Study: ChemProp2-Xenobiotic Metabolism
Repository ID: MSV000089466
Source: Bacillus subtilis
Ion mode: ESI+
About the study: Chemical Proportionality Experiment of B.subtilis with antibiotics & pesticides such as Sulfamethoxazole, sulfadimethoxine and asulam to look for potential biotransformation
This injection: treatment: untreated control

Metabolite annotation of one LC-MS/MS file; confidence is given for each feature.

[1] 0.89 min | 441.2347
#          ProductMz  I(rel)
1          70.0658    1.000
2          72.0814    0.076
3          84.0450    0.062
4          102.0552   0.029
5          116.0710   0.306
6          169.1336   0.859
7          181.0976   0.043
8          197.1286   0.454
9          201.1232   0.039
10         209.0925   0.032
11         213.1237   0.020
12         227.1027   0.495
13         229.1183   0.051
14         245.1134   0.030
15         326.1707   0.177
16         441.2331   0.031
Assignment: Ion C20H33N4O7+, likely [M+H]+ of C20H32N4O7; structure open. Likely class: Polypeptides. (p = 0.99).
Ranked candidates for C20H32N4O7 [M+H]+: CC(C)C(NC(=O)C1CCCN1)C(=O)NC(CCC(=O)O)C(=O)N1CCCC1C(=O)O (in silico), p=0.22; not listed, p=0.78
Peaks: 441.2331 C20H33N4O7+ (precursor); 326.1707 C15H24N3O5+; 229.1183 C10H17N2O4+; 227.1027 C10H15N2O4+; 197.1286 C10H17N2O2+; 181.0976 C9H13N2O2+; 169.1336 C9H17N2O+; 116.0710 C5H10NO2+; 84.0450 C4H6NO+; 72.0814 C4H10N+; 70.0658 C4H8N+

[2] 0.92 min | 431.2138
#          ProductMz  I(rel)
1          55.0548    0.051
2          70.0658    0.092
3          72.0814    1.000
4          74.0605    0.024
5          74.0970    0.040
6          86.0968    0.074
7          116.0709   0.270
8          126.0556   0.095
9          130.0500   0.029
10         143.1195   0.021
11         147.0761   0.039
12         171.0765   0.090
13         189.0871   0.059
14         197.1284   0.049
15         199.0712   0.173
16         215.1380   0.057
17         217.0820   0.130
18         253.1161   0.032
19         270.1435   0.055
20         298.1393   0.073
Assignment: Ion C18H31N4O8+, likely [M+H]+ of C18H30N4O8; structure open. (p = 0.95).
Peaks: 217.0820 C8H13N2O5+; 199.0712 C8H11N2O4+; 197.1284 C10H17N2O2+; 189.0871 C7H13N2O4+; 171.0765 C7H11N2O3+; 126.0556 C6H8NO2+; 116.0709 C5H10NO2+; 86.0968 C5H12N+; 74.0970 C4H12N+; 72.0814 C4H10N+; 70.0658 C4H8N+; 55.0548 C4H7+

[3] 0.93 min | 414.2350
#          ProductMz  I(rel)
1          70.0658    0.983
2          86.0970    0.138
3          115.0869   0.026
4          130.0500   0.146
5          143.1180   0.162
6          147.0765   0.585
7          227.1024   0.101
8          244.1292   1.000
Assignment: Ion C18H32N5O6+, likely [M+H]+ of C18H31N5O6; structure open. Likely class: Polypeptides. (p = 1.00).
Ranked candidates for C18H31N5O6 [M+H]+: CC(C)CC(NC(=O)CN)C(=O)N1CCCC1C(=O)NC(CCC(N)=O)C(=O)O (in silico), p=0.06; CCC(C)C(NC(=O)CN)C(=O)N1CCCC1C(=O)NC(CCC(N)=O)C(=O)O (in silico), p=0.05; not listed, p=0.89
Peaks: 244.1292 C10H18N3O4+; 227.1024 C10H15N2O4+; 147.0765 C5H11N2O3+; 143.1180 C7H15N2O+; 130.0500 C5H8NO3+; 86.0970 C5H12N+; 70.0658 C4H8N+

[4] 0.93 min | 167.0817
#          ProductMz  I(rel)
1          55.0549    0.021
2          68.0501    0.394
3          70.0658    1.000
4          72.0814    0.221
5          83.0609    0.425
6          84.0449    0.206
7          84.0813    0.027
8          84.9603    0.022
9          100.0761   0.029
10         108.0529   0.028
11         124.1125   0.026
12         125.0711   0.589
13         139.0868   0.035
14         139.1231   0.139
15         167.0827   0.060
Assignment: The ion is C8H11N2O2+. (p = 0.99).
Peaks: 167.0827 C8H11N2O2+ (precursor); 125.0711 C6H9N2O+; 84.0449 C4H6NO+; 83.0609 C4H7N2+; 70.0658 C4H8N+; 68.0501 C4H6N+

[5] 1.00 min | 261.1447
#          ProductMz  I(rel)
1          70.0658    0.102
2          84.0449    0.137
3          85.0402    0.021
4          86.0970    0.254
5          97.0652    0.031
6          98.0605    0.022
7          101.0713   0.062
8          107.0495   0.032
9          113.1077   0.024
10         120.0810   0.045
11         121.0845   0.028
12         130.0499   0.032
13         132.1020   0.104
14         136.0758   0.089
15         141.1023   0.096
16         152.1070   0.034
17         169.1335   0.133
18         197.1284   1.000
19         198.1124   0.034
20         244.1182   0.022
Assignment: Ion C11H21N2O5+, likely [M+H]+ of C11H20N2O5; structure open. Likely class: Carboxylic acids and derivatives. (p = 0.99).
Ranked candidates for C11H20N2O5 [M+H]+: CCC(C)C(NC(=O)C(N)C(C)C(=O)O)C(=O)O (in silico), p=0.08; gamma-Glu-Ile, CCC(C)C(NC(=O)CCC(N)C(=O)O)C(=O)O, p=0.05; gamma-Glutamylleucine, CC(C)CC(NC(=O)CCC(N)C(=O)O)C(=O)O, p=0.05; Glu-Leu, CC(C)CC(NC(=O)C(N)CCC(=O)O)C(=O)O, p=0.04; glutamylisoleucine, CCC(C)C(NC(=O)C(N)CCC(=O)O)C(=O)O, p=0.04; not listed, p=0.74
Peaks: 197.1284 C10H17N2O2+; 169.1335 C9H17N2O+; 141.1023 C7H13N2O+; 136.0758 C8H10NO+; 132.1020 C6H14NO2+; 120.0810 C8H10N+; 101.0713 C4H9N2O+; 86.0970 C5H12N+; 84.0449 C4H6NO+; 70.0658 C4H8N+

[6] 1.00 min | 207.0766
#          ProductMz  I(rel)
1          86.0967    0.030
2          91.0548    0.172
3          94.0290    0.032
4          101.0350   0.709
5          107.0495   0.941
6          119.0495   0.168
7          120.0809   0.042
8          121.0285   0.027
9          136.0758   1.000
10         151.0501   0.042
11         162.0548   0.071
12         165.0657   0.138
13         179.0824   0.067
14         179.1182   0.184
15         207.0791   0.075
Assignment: The ion is C10H11N2O3+. (p = 1.00).
Peaks: 207.0791 C10H11N2O3+ (precursor); 179.0824 C9H11N2O2+; 165.0657 C8H9N2O2+; 162.0548 C9H8NO2+; 151.0501 C7H7N2O2+; 136.0758 C8H10NO+; 120.0809 C8H10N+; 119.0495 C8H7O+; 107.0495 C7H7O+; 101.0350 C3H5N2O2+; 91.0548 C7H7+

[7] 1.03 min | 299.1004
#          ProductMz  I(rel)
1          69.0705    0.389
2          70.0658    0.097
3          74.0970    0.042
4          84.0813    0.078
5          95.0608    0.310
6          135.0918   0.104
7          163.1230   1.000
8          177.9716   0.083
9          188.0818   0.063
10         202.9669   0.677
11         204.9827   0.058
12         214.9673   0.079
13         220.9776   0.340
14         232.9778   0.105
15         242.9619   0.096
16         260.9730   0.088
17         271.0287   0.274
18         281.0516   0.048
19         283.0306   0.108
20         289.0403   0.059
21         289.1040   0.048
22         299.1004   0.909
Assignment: Ion C14H16N2NaO4+, likely [M+Na]+ of C14H16N2O4; structure open. Likely class: Carboxylic acids and derivatives. This ion alone may not settle the call. (p = 0.92).
Peaks: 299.1004 C14H16N2NaO4+ (precursor); 163.1230 C10H15N2+; 135.0918 C8H11N2+; 95.0608 C5H7N2+; 84.0813 C5H10N+; 74.0970 C4H12N+; 70.0658 C4H8N+; 69.0705 C5H9+

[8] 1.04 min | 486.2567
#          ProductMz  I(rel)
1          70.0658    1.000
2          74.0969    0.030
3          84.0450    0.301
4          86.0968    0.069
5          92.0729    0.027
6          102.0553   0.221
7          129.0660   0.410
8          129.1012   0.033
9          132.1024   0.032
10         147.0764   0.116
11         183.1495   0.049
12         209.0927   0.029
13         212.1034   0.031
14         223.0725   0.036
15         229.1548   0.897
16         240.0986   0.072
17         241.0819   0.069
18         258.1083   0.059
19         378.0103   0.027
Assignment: The ion is C21H36N5O8+. (p = 1.00).
Peaks: 258.1083 C10H16N3O5+; 241.0819 C10H13N2O5+; 240.0986 C10H14N3O4+; 229.1548 C11H21N2O3+; 183.1495 C10H19N2O+; 147.0764 C5H11N2O3+; 129.0660 C5H9N2O2+; 102.0553 C4H8NO2+; 86.0968 C5H12N+; 84.0450 C4H6NO+; 70.0658 C4H8N+

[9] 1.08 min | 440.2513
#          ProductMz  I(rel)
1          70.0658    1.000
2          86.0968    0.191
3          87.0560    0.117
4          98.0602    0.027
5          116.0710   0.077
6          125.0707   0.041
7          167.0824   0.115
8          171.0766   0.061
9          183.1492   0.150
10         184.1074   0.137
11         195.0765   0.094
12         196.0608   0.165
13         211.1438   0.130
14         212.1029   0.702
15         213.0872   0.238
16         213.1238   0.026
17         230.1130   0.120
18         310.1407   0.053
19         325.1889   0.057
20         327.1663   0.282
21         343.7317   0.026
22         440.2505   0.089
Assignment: Ion C20H34N5O6+, likely [M+H]+ of C20H33N5O6; structure open. (p = 0.99).
Ranked candidates for C20H33N5O6 [M+H]+: CCC(C)C(N)C(=O)N1CCCC1C(=O)NC(CC(N)=O)C(=O)N1CCCC1C(=O)O (in silico), p=0.13; not listed, p=0.87
Peaks: 440.2505 C20H34N5O6+ (precursor); 327.1663 C14H23N4O5+; 310.1407 C14H20N3O5+; 230.1130 C9H16N3O4+; 213.0872 C9H13N2O4+; 212.1029 C9H14N3O3+; 211.1438 C11H19N2O2+; 196.0608 C9H10NO4+; 195.0765 C9H11N2O3+; 183.1492 C10H19N2O+; 171.0766 C7H11N2O3+; 167.0824 C8H11N2O2+; 125.0707 C6H9N2O+; 116.0710 C5H10NO2+; 87.0560 C3H7N2O+; 86.0968 C5H12N+; 70.0658 C4H8N+

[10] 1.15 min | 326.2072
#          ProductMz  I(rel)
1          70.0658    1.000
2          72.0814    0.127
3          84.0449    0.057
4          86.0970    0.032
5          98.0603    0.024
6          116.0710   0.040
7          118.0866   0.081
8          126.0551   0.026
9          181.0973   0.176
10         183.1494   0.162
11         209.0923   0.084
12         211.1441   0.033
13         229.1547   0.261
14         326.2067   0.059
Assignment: Ion C16H28N3O4+, likely [M+H]+ of C16H27N3O4; structure open. (p = 0.96).
Ranked candidates for C16H27N3O4 [M+H]+: Pro-Ile-Pro, CCC(C)C(NC(=O)C1CCCN1)C(=O)N1CCCC1C(=O)O, p=0.10; Ile-Pro-Pro, CCC(C)C(N)C(=O)N1CCCC1C(=O)N1CCCC1C(=O)O, p=0.08; Pro-Leu-Pro, CC(C)CC(NC(=O)C1CCCN1)C(=O)N1CCCC1C(=O)O, p=0.07; not listed, p=0.75
Peaks: 326.2067 C16H28N3O4+ (precursor); 229.1547 C11H21N2O3+; 209.0923 C10H13N2O3+; 183.1494 C10H19N2O+; 181.0973 C9H13N2O2+; 118.0866 C5H12NO2+; 84.0449 C4H6NO+; 72.0814 C4H10N+; 70.0658 C4H8N+

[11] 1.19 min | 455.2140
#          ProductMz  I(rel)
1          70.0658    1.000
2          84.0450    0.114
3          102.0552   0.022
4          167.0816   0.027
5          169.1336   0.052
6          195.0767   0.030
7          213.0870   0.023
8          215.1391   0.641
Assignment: The ion is C20H31N4O8+. (p = 0.96).
Peaks: 215.1391 C10H19N2O3+; 169.1336 C9H17N2O+; 84.0450 C4H6NO+; 70.0658 C4H8N+

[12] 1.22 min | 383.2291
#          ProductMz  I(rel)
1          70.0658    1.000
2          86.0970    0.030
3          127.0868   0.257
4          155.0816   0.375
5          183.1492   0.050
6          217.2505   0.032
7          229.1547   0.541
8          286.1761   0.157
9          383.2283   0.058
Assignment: Ion C18H31N4O5+, likely [M+H]+ of C18H30N4O5; structure open. Likely class: Polypeptides. (p = 0.97).
Ranked candidates for C18H30N4O5 [M+H]+: CC(C)CC(NC(=O)C1CCCN1C(=O)C1CCCN1C(=O)CN)C(=O)O (in silico), p=0.10; CCC(C)C(NC(=O)C1CCCN1C(=O)C1CCCN1C(=O)CN)C(=O)O (in silico), p=0.06; not listed, p=0.84
Peaks: 383.2283 C18H31N4O5+ (precursor); 286.1761 C13H24N3O4+; 229.1547 C11H21N2O3+; 183.1492 C10H19N2O+; 155.0816 C7H11N2O2+; 127.0868 C6H11N2O+; 70.0658 C4H8N+

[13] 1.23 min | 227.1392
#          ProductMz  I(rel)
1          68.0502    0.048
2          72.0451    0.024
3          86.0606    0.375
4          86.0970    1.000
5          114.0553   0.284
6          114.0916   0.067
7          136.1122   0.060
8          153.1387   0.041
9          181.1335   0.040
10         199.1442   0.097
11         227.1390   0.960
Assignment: Putatively cyclo(L-Leu-L-4-Hyp) (C11H18N2O3, [M+H]+): CC(C)CC1NC(=O)C2CC(O)CN2C1=O Regioisomers cannot be ruled out by MS2. (Organic acids and derivatives / Carboxylic acids and derivatives).
Peaks: 227.1390 C11H19N2O3+ (precursor); 199.1442 C10H19N2O2+; 181.1335 C10H17N2O+; 153.1387 C9H17N2+; 136.1122 C9H14N+; 114.0916 C6H12NO+; 114.0553 C5H8NO2+; 86.0970 C5H12N+; 86.0606 C4H8NO+; 68.0502 C4H6N+

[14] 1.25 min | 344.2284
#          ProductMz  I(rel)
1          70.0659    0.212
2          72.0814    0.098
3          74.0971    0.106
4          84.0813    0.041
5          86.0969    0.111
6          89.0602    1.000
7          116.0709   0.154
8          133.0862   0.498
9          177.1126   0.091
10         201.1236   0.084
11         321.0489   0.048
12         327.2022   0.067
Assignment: The ion is C14H34NO8+. Likely class: Organooxygen compounds. (p = 1.00).
Peaks: 327.2022 C14H31O8+; 177.1126 C8H17O4+; 133.0862 C6H13O3+; 89.0602 C4H9O2+

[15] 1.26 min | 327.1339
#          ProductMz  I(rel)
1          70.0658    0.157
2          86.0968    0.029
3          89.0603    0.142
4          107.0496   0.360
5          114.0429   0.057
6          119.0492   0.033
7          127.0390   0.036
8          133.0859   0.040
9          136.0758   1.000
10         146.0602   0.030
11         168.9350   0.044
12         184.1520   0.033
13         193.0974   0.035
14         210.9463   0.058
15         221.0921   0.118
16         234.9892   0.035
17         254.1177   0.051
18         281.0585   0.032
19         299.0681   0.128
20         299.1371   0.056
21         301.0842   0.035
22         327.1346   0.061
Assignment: Ion C18H19N2O4+, likely [M+H]+ of C18H18N2O4; structure open. Likely class: Carboxylic acids and derivatives. (p = 0.97).
Ranked candidates for C18H18N2O4 [M+H]+: O=C1NC(Cc2ccc(O)cc2)C(=O)NC1Cc1ccc(O)cc1, p=0.46; not listed, p=0.54
Peaks: 327.1346 C18H19N2O4+ (precursor); 254.1177 C16H16NO2+; 221.0921 C11H13N2O3+; 136.0758 C8H10NO+; 107.0496 C7H7O+; 70.0658 C4H8N+

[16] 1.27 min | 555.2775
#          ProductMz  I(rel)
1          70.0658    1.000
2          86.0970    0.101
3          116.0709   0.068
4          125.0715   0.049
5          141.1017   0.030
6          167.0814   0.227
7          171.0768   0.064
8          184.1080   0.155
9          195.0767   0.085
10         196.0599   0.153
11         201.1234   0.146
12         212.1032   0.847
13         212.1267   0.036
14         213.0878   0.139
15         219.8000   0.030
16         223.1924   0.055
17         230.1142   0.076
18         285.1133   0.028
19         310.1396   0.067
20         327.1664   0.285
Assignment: Ion C24H39N6O9+, likely [M+H]+ of C24H38N6O9; structure open. Likely class: Polypeptides. (p = 0.99).
Ranked candidates for C24H38N6O9 [M+H]+: CCC(C)C(NC(=O)C(N)CC(=O)O)C(=O)N1CCCC1C(=O)NC(CC(N)=O)C(=O)N1CCCC1C(=O)O (in silico), p=0.19; not listed, p=0.81
Peaks: 310.1396 C14H20N3O5+; 230.1142 C9H16N3O4+; 223.1924 C12H23N4+; 212.1032 C9H14N3O3+; 201.1234 C9H17N2O3+; 196.0599 C9H10NO4+; 195.0767 C9H11N2O3+; 184.1080 C8H14N3O2+; 171.0768 C7H11N2O3+; 167.0814 C8H11N2O2+; 125.0715 C6H9N2O+; 116.0709 C5H10NO2+; 86.0970 C5H12N+; 70.0658 C4H8N+

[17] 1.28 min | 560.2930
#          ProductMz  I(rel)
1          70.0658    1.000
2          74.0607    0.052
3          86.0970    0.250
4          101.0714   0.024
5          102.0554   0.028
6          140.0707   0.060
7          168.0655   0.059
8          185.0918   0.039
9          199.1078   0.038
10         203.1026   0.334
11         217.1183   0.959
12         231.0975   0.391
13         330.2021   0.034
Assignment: Ion C24H42N5O10+, likely [M+H]+ of C24H41N5O10; structure open. Likely class: Polypeptides. (p = 1.00).
Ranked candidates for C24H41N5O10 [M+H]+: CCC(C)C(NC(=O)C(CCC(=O)O)NC(=O)C(N)C(C)O)C(=O)N1CCCC1C(=O)NC(C(=O)O)C(C)O (in silico), p=0.20; not listed, p=0.80
Peaks: 231.0975 C9H15N2O5+; 217.1183 C9H17N2O4+; 203.1026 C8H15N2O4+; 168.0655 C8H10NO3+; 140.0707 C7H10NO2+; 86.0970 C5H12N+; 74.0607 C3H8NO+; 70.0658 C4H8N+

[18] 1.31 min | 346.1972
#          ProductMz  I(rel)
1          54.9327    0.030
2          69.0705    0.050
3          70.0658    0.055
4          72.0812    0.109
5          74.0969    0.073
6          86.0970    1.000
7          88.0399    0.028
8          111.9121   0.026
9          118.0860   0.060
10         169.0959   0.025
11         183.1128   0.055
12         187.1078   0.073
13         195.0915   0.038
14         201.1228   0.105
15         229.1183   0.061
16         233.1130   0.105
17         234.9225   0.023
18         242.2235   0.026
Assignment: Ion C15H28N3O6+, likely [M+H]+ of C15H27N3O6; structure open. Likely class: Polypeptides. (p = 0.98).
Ranked candidates for C15H27N3O6 [M+H]+: Ile-Asp-Val, CCC(C)C(N)C(=O)NC(CC(=O)O)C(=O)NC(C(=O)O)C(C)C, p=0.48; Leu-Asp-Val, CC(C)CC(N)C(=O)NC(CC(=O)O)C(=O)NC(C(=O)O)C(C)C, p=0.17; not listed, p=0.35
Peaks: 233.1130 C9H17N2O5+; 229.1183 C10H17N2O4+; 201.1228 C9H17N2O3+; 187.1078 C8H15N2O3+; 183.1128 C9H15N2O2+; 118.0860 C5H12NO2+; 86.0970 C5H12N+; 74.0969 C4H12N+; 72.0812 C4H10N+; 70.0658 C4H8N+; 69.0705 C5H9+

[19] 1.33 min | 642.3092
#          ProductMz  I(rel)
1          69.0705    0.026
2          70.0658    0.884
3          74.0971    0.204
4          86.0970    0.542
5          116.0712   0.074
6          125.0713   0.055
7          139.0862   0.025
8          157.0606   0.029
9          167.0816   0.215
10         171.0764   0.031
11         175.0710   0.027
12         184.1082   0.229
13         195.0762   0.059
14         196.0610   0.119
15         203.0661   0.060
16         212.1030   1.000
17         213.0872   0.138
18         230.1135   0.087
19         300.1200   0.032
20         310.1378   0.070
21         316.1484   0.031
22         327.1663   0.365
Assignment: The ion is C27H44N7O11+. Likely class: Polypeptides. (p = 0.99).
Peaks: 230.1135 C9H16N3O4+; 213.0872 C9H13N2O4+; 212.1030 C9H14N3O3+; 203.0661 C7H11N2O5+; 196.0610 C9H10NO4+; 195.0762 C9H11N2O3+; 184.1082 C8H14N3O2+; 167.0816 C8H11N2O2+; 125.0713 C6H9N2O+; 116.0712 C5H10NO2+; 86.0970 C5H12N+; 74.0971 C4H12N+; 70.0658 C4H8N+

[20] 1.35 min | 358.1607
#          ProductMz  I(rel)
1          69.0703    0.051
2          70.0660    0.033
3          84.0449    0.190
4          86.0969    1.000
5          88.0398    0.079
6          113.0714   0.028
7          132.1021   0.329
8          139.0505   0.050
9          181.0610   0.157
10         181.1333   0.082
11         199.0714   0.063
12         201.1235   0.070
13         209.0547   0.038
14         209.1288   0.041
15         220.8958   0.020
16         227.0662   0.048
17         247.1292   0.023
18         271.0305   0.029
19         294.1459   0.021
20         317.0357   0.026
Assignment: Ion C15H24N3O7+, likely [M+H]+ of C15H23N3O7; structure open. (p = 0.91).
Ranked candidates for C15H23N3O7 [M+H]+: CCC(C)C(NC(=O)C(CC(=O)O)NC(=O)C1CCC(=O)N1)C(=O)O (in silico), p=0.14; not listed, p=0.86
Peaks: 227.0662 C9H11N2O5+; 209.1288 C11H17N2O2+; 201.1235 C9H17N2O3+; 199.0714 C8H11N2O4+; 181.1333 C10H17N2O+; 181.0610 C8H9N2O3+; 139.0505 C6H7N2O2+; 132.1021 C6H14NO2+; 88.0398 C3H6NO2+; 86.0969 C5H12N+; 84.0449 C4H6NO+; 69.0703 C5H9+
